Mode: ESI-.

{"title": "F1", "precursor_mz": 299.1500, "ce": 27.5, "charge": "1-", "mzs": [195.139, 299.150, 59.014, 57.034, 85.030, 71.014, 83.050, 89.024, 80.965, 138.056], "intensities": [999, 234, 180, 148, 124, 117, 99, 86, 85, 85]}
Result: Likely formula C15H24O6 ([M-H]-, ion C15H23O6-). Confidence 0.93.
Peak formulas, by exact mass: m/z 57.034 C3H5O- | m/z 59.014 C2H3O2- | m/z 71.014 C3H3O2- | m/z 83.050 C5H7O- | m/z 85.030 C4H5O2- | m/z 89.024 C3H5O3- | m/z 195.139 C12H19O2- loss of C3H4O4 | m/z 299.150 precursor

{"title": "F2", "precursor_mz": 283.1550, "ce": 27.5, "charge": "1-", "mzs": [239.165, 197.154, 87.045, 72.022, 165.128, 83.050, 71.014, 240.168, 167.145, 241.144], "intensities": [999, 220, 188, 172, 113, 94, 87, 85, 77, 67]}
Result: Likely formula C15H24O5 ([M-H]-, ion C15H23O5-). Confidence 0.99.
Peak formulas, by exact mass: m/z 71.014 C3H3O2- | m/z 83.050 C5H7O- | m/z 87.045 C4H7O2- loss of C11H16O3 | m/z 165.128 C11H17O- loss of C4H6O4 | m/z 167.145 C11H19O- loss of C4H4O4 | m/z 197.154 C12H21O2- loss of C3H2O3 | m/z 239.165 C14H23O3- loss of CO2 | m/z 241.144 C13H21O4- loss of C2H2O

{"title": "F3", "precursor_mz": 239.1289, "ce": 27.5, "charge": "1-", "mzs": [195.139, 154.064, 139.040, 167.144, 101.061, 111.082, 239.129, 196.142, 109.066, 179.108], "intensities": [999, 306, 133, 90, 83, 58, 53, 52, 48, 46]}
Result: Composition C13H19O4-; not identified further. Confidence 0.99.
Peak formulas, by exact mass: m/z 101.061 C5H9O2- loss of C8H10O2 | m/z 109.066 C7H9O- loss of C6H10O3 | m/z 111.082 C7H11O- loss of C6H8O3 | m/z 139.040 C7H7O3- loss of C6H12O | m/z 154.064 C8H10O3-• | m/z 167.144 C11H19O- loss of C2O3 | m/z 179.108 C11H15O2- loss of C2H4O2 | m/z 195.139 C12H19O2- loss of CO2 | m/z 239.129 precursor

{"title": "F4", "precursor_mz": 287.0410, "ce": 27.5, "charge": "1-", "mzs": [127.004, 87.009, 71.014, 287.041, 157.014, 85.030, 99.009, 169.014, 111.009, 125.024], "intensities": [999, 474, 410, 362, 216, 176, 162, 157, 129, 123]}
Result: Likely formula C11H12O9 ([M-H]-, ion C11H11O9-). Confidence 0.95.
Peak formulas, by exact mass: m/z 71.014 C3H3O2- | m/z 85.030 C4H5O2- | m/z 87.009 C3H3O3- | m/z 99.009 C4H3O3- loss of C7H8O6 | m/z 111.009 C5H3O3- loss of C6H8O6 | m/z 125.024 C6H5O3- loss of C5H6O6 | m/z 127.004 C5H3O4- loss of C6H8O5 | m/z 157.014 C6H5O5- loss of C5H6O4 | m/z 169.014 C7H5O5- loss of C4H6O4 | m/z 287.041 precursor

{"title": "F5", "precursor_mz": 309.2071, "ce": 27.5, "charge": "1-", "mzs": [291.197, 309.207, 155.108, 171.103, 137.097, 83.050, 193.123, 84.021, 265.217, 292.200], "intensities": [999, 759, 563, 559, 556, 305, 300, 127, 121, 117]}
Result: Composition C18H29O4-; not identified further. Confidence 1.00.
Peak formulas, by exact mass: m/z 83.050 C5H7O- | m/z 137.097 C9H13O- loss of C9H16O3 | m/z 155.108 C9H15O2- loss of C9H14O2 | m/z 171.103 C9H15O3- loss of C9H14O | m/z 193.123 C12H17O2- loss of C6H12O2 | m/z 291.197 C18H27O3- loss of H2O | m/z 309.207 precursor

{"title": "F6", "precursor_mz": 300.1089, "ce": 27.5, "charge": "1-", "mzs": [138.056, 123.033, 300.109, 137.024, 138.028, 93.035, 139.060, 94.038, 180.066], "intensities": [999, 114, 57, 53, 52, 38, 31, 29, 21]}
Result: Composition C13H18NO7-; not identified further. Confidence 1.00.
Peak formulas, by exact mass: m/z 123.033 C6H5NO2-• | m/z 137.024 C7H5O3- loss of C6H13NO4 | m/z 138.056 C7H8NO2- loss of C6H10O5 | m/z 300.109 precursor

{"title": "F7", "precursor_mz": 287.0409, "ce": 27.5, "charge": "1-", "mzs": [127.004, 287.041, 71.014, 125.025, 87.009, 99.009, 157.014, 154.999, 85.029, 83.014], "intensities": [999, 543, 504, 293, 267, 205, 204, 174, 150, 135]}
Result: Likely formula C11H12O9 ([M-H]-, ion C11H11O9-). Confidence 0.95.
Peak formulas, by exact mass: m/z 71.014 C3H3O2- | m/z 83.014 C4H3O2- | m/z 85.029 C4H5O2- | m/z 87.009 C3H3O3- | m/z 99.009 C4H3O3- loss of C7H8O6 | m/z 125.025 C6H5O3- loss of C5H6O6 | m/z 127.004 C5H3O4- loss of C6H8O5 | m/z 157.014 C6H5O5- loss of C5H6O4 | m/z 287.041 precursor

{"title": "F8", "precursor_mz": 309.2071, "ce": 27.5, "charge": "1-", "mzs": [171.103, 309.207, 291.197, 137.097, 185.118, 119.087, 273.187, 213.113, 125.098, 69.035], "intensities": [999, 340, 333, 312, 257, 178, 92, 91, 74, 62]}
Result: Composition C18H29O4-; not identified further. Confidence 1.00.
Peak formulas, by exact mass: m/z 69.035 C4H5O- | m/z 119.087 C9H11- loss of C9H18O4 | m/z 125.098 C8H13O- loss of C10H16O3 | m/z 137.097 C9H13O- loss of C9H16O3 | m/z 171.103 C9H15O3- loss of C9H14O | m/z 185.118 C10H17O3- loss of C8H12O | m/z 273.187 C18H25O2- loss of 2 H2O | m/z 291.197 C18H27O3- loss of H2O | m/z 309.207 precursor

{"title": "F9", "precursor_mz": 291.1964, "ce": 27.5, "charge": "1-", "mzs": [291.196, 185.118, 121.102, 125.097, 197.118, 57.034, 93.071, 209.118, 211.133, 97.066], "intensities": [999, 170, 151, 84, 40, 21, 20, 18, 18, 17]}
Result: Composition C18H27O3-; not identified further. Class: Fatty Acyls. Confidence 1.00.
Peak formulas, by exact mass: m/z 57.034 C3H5O- | m/z 93.071 C7H9- loss of C11H18O3 | m/z 97.066 C6H9O- loss of C12H18O2 | m/z 121.102 C9H13- loss of C9H14O3 | m/z 125.097 C8H13O- loss of C10H14O2 | m/z 185.118 C10H17O3- loss of C8H10 | m/z 291.196 precursor

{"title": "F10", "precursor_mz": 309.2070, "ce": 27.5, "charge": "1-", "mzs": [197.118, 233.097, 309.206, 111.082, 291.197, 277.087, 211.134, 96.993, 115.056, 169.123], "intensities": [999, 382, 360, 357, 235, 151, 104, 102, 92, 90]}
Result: Composition C18H29O4-; not identified further. Confidence 1.00.
Peak formulas, by exact mass: m/z 96.993 C4HO3- | m/z 111.082 C7H11O- loss of C11H18O3 | m/z 115.056 C9H7- loss of C9H22O4 | m/z 169.123 C10H17O2- loss of C8H12O2 | m/z 197.118 C11H17O3- loss of C7H12O | m/z 211.134 C12H19O3- loss of C6H10O | m/z 291.197 C18H27O3- loss of H2O | m/z 309.206 precursor

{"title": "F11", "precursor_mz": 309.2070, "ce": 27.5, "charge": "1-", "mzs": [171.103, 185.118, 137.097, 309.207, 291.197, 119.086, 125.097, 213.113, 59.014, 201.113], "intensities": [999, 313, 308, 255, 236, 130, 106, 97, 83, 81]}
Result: Composition C18H29O4-; not identified further. Class: Fatty Acyls. Confidence 1.00.
Peak formulas, by exact mass: m/z 59.014 C2H3O2- | m/z 119.086 C9H11- loss of C9H18O4 | m/z 125.097 C8H13O- loss of C10H16O3 | m/z 137.097 C9H13O- loss of C9H16O3 | m/z 171.103 C9H15O3- loss of C9H14O | m/z 185.118 C10H17O3- loss of C8H12O | m/z 201.113 C10H17O4- loss of C8H12 | m/z 291.197 C18H27O3- loss of H2O | m/z 309.207 precursor

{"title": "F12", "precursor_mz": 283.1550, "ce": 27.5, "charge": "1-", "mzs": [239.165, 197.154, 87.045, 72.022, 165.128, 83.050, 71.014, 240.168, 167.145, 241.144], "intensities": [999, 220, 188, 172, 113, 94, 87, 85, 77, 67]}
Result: Likely formula C15H24O5 ([M-H]-, ion C15H23O5-). Confidence 0.99.
Peak formulas, by exact mass: m/z 71.014 C3H3O2- | m/z 83.050 C5H7O- | m/z 87.045 C4H7O2- loss of C11H16O3 | m/z 165.128 C11H17O- loss of C4H6O4 | m/z 167.145 C11H19O- loss of C4H4O4 | m/z 197.154 C12H21O2- loss of C3H2O3 | m/z 239.165 C14H23O3- loss of CO2 | m/z 241.144 C13H21O4- loss of C2H2O

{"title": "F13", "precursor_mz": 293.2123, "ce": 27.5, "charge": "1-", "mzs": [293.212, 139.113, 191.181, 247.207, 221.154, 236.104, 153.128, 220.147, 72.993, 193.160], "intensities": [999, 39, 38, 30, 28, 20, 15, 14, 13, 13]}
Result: Composition C18H29O3-; not identified further. Class: Fatty Acyls. Confidence 1.00.
Peak formulas, by exact mass: m/z 72.993 C2HO3- | m/z 139.113 C9H15O- loss of C9H14O2 | m/z 153.128 C10H17O- loss of C8H12O2 | m/z 191.181 C14H23- loss of C4H6O3 | m/z 193.160 C13H21O- loss of C5H8O2 | m/z 220.147 C14H20O2-• | m/z 247.207 C17H27O- loss of CH2O2 | m/z 293.212 precursor

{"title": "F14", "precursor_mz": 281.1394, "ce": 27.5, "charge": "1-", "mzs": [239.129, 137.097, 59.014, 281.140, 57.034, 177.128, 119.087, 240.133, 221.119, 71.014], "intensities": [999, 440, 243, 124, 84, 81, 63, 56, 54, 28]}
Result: Likely formula C15H22O5 ([M-H]-, ion C15H21O5-). Confidence 0.99.
Peak formulas, by exact mass: m/z 57.034 C3H5O- | m/z 59.014 C2H3O2- | m/z 119.087 C9H11- loss of C6H10O5 | m/z 137.097 C9H13O- loss of C6H8O4 | m/z 177.128 C12H17O- loss of C3H4O4 | m/z 221.119 C13H17O3- loss of C2H4O2 | m/z 239.129 C13H19O4- loss of C2H2O | m/z 281.140 precursor

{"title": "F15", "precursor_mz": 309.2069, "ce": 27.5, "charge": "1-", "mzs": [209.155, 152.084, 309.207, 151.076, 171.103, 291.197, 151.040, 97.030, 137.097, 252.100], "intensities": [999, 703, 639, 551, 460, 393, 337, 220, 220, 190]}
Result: Composition C18H29O4-; not identified further. Confidence 1.00.
Peak formulas, by exact mass: m/z 97.030 C5H5O2- | m/z 137.097 C9H13O- loss of C9H16O3 | m/z 151.040 C8H7O3- loss of C10H22O | m/z 151.076 C9H11O2- loss of C9H18O2 | m/z 152.084 C9H12O2-• | m/z 171.103 C9H15O3- loss of C9H14O | m/z 209.155 C13H21O2- loss of C5H8O2 | m/z 291.197 C18H27O3- loss of H2O | m/z 309.207 precursor

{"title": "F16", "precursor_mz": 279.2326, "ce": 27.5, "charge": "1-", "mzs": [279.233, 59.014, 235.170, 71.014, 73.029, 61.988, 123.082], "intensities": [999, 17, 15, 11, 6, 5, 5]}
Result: Composition C18H31O2-; not identified further. Confidence 0.95.
Peak formulas, by exact mass: m/z 59.014 C2H3O2- | m/z 71.014 C3H3O2- | m/z 73.029 C3H5O2- | m/z 123.082 C8H11O- loss of C10H20O | m/z 279.233 precursor

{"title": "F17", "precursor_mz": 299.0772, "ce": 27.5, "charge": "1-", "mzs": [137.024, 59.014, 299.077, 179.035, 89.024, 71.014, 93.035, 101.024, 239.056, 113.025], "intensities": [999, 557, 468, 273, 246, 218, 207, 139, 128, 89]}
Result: Composition C13H15O8-; not identified further. Confidence 1.00.
Peak formulas, by exact mass: m/z 59.014 C2H3O2- | m/z 71.014 C3H3O2- | m/z 89.024 C3H5O3- | m/z 93.035 C6H5O- | m/z 101.024 C4H5O3- loss of C9H10O5 | m/z 113.025 C5H5O3- loss of C8H10O5 | m/z 137.024 C7H5O3- loss of C6H10O5 | m/z 179.035 C9H7O4- loss of C4H8O4 | m/z 239.056 C11H11O6- loss of C2H4O2 | m/z 299.077 precursor

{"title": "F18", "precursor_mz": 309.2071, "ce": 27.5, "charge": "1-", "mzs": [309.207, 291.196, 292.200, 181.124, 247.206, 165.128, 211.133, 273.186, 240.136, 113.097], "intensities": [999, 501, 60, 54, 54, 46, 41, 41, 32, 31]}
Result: Composition C18H29O4-; not identified further. Confidence 1.00.
Peak formulas, by exact mass: m/z 113.097 C7H13O- loss of C11H16O3 | m/z 165.128 C11H17O- loss of C7H12O3 | m/z 181.124 C11H17O2- loss of C7H12O2 | m/z 273.186 C18H25O2- loss of 2 H2O | m/z 291.196 C18H27O3- loss of H2O | m/z 309.207 precursor

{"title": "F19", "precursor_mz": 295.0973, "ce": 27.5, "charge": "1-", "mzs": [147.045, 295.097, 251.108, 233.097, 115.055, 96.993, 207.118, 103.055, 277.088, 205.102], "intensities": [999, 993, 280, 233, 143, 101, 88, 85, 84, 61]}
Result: Composition C18H15O4-; not identified further. Confidence 1.00.
Peak formulas, by exact mass: m/z 96.993 C4HO3- loss of C14H14O | m/z 103.055 C8H7- loss of C10H8O4 | m/z 115.055 C9H7- loss of C9H8O4 | m/z 147.045 C9H7O2- loss of C9H8O2 | m/z 205.102 C16H13- loss of C2H2O4 | m/z 207.118 C16H15- loss of C2O4 | m/z 233.097 C17H13O- loss of CH2O3 | m/z 251.108 C17H15O2- loss of CO2 | m/z 277.088 C18H13O3- loss of H2O | m/z 295.097 precursor

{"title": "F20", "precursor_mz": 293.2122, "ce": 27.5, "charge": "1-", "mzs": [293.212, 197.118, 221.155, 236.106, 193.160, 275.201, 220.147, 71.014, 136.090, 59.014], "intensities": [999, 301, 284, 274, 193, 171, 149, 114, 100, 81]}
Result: Composition C18H29O3-; not identified further. Class: Fatty Acyls. Confidence 1.00.
Peak formulas, by exact mass: m/z 59.014 C2H3O2- | m/z 71.014 C3H3O2- | m/z 136.090 C9H12O-• | m/z 193.160 C13H21O- loss of C5H8O2 | m/z 197.118 C11H17O3- loss of C7H12 | m/z 220.147 C14H20O2-• | m/z 221.155 C14H21O2- loss of C4H8O | m/z 275.201 C18H27O2- loss of H2O | m/z 293.212 precursor

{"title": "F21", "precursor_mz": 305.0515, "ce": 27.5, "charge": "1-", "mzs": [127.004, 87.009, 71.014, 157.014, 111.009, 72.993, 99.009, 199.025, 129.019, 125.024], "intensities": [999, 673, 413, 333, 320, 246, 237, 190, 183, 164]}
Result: Likely formula C11H14O10 ([M-H]-, ion C11H13O10-). Confidence 0.96.
Peak formulas, by exact mass: m/z 71.014 C3H3O2- | m/z 72.993 C2HO3- | m/z 87.009 C3H3O3- | m/z 99.009 C4H3O3- | m/z 111.009 C5H3O3- loss of C6H10O7 | m/z 125.024 C6H5O3- loss of C5H8O7 | m/z 127.004 C5H3O4- loss of C6H10O6 | m/z 129.019 C5H5O4- loss of C6H8O6 | m/z 157.014 C6H5O5- loss of C5H8O5 | m/z 199.025 C8H7O6- loss of C3H6O4

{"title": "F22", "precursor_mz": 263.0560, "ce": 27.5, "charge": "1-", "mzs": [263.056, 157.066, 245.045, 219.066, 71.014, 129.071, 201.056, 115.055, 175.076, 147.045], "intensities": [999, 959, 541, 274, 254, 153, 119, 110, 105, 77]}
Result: Likely formula C13H12O6 ([M-H]-, ion C13H11O6-). Confidence 1.00.
Possible structures for C13H12O6 [M-H]- (probability): 48% 4-phenylcyclobutane-1,2,3-tricarboxylic acid, O=C(O)C1C(C(=O)O)C(c2ccccc2)C1C(=O)O | 3% 1,2,3,4-tetrahydronaphthalene-1,2,4-tricarboxylic acid, O=C(O)C1CC(C(=O)O)C(C(=O)O)c2ccccc21 | 49% other
Peak formulas, by exact mass: m/z 71.014 C3H3O2- loss of C10H8O4 | m/z 115.055 C9H7- loss of C4H4O6 | m/z 129.071 C10H9- loss of C3H2O6 | m/z 147.045 C9H7O2- loss of C4H4O4 | m/z 157.066 C11H9O- loss of C2H2O5 | m/z 175.076 C11H11O2- loss of C2O4 | m/z 201.056 C12H9O3- loss of CH2O3 | m/z 219.066 C12H11O4- loss of CO2 | m/z 263.056 precursor

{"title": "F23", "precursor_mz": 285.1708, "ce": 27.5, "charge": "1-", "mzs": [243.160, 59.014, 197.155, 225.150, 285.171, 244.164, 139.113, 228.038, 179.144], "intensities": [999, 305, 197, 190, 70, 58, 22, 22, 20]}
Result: Composition C15H25O5-; not identified further. Class: Prenol lipids. Confidence 1.00.
Peak formulas, by exact mass: m/z 59.014 C2H3O2- | m/z 197.155 C12H21O2- loss of C3H4O3 | m/z 225.150 C13H21O3- loss of C2H4O2 | m/z 243.160 C13H23O4- loss of C2H2O | m/z 285.171 precursor

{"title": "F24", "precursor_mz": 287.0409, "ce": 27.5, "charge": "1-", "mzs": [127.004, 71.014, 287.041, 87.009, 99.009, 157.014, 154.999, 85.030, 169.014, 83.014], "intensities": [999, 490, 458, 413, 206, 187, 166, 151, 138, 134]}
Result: Likely formula C11H12O9 ([M-H]-, ion C11H11O9-). Confidence 0.95.
Peak formulas, by exact mass: m/z 71.014 C3H3O2- | m/z 83.014 C4H3O2- | m/z 85.030 C4H5O2- | m/z 87.009 C3H3O3- | m/z 99.009 C4H3O3- loss of C7H8O6 | m/z 127.004 C5H3O4- loss of C6H8O5 | m/z 157.014 C6H5O5- loss of C5H6O4 | m/z 169.014 C7H5O5- loss of C4H6O4 | m/z 287.041 precursor

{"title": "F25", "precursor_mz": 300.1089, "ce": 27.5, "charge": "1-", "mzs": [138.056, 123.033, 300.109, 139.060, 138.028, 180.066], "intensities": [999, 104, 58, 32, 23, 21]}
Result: Composition C13H18NO7-; not identified further. Confidence 1.00.
Peak formulas, by exact mass: m/z 123.033 C6H5NO2-• | m/z 138.056 C7H8NO2- loss of C6H10O5 | m/z 300.109 precursor

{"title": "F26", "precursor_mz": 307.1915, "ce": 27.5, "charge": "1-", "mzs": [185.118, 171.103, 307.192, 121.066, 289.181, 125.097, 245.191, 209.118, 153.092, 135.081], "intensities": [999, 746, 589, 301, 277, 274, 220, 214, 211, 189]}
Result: Composition C18H27O4-; not identified further. Confidence 1.00.
Peak formulas, by exact mass: m/z 121.066 C8H9O- loss of C10H18O3 | m/z 125.097 C8H13O- loss of C10H14O3 | m/z 135.081 C9H11O- loss of C9H16O3 | m/z 153.092 C9H13O2- loss of C9H14O2 | m/z 171.103 C9H15O3- loss of C9H12O | m/z 185.118 C10H17O3- loss of C8H10O | m/z 209.118 C12H17O3- loss of C6H10O | m/z 289.181 C18H25O3- loss of H2O | m/z 307.192 precursor

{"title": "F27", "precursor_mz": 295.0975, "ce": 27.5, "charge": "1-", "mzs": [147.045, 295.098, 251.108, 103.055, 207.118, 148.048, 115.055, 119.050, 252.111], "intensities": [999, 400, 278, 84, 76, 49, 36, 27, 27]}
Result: Composition C18H15O4-; not identified further. Confidence 1.00.
Peak formulas, by exact mass: m/z 103.055 C8H7- loss of C10H8O4 | m/z 147.045 C9H7O2- loss of C9H8O2 | m/z 207.118 C16H15- loss of C2O4 | m/z 251.108 C17H15O2- loss of CO2 | m/z 295.098 precursor

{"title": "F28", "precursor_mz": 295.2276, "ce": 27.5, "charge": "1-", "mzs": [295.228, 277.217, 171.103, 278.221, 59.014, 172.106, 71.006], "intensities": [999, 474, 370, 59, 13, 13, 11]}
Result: Composition C18H31O3-; not identified further. Class: Fatty Acyls. Confidence 1.00.
Peak formulas, by exact mass: m/z 171.103 C9H15O3- loss of C9H16 | m/z 277.217 C18H29O2- loss of H2O | m/z 295.228 precursor

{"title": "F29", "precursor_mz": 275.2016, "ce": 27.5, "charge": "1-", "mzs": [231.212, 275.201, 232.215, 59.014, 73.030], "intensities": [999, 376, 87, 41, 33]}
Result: Composition C18H27O2-; not identified further. Confidence 1.00.
Peak formulas, by exact mass: m/z 59.014 C2H3O2- | m/z 231.212 C17H27- loss of CO2 | m/z 275.201 precursor

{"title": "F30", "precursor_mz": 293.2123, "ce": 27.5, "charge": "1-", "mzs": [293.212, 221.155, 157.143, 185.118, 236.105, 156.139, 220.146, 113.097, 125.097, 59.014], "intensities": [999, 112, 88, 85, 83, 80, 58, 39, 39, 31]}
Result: Composition C18H29O3-; not identified further. Confidence 0.99.
Peak formulas, by exact mass: m/z 59.014 C2H3O2- | m/z 113.097 C7H13O- loss of C11H16O2 | m/z 125.097 C8H13O- loss of C10H16O2 | m/z 185.118 C10H17O3- loss of C8H12 | m/z 221.155 C14H21O2- loss of C4H8O | m/z 293.212 precursor

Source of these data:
Organism listed for the study: Euonymus alatus
Mass spectrometer: Q Exactive
Project: Reference metabolome of Euonymus alatus, several tissues, redundant spectra removed
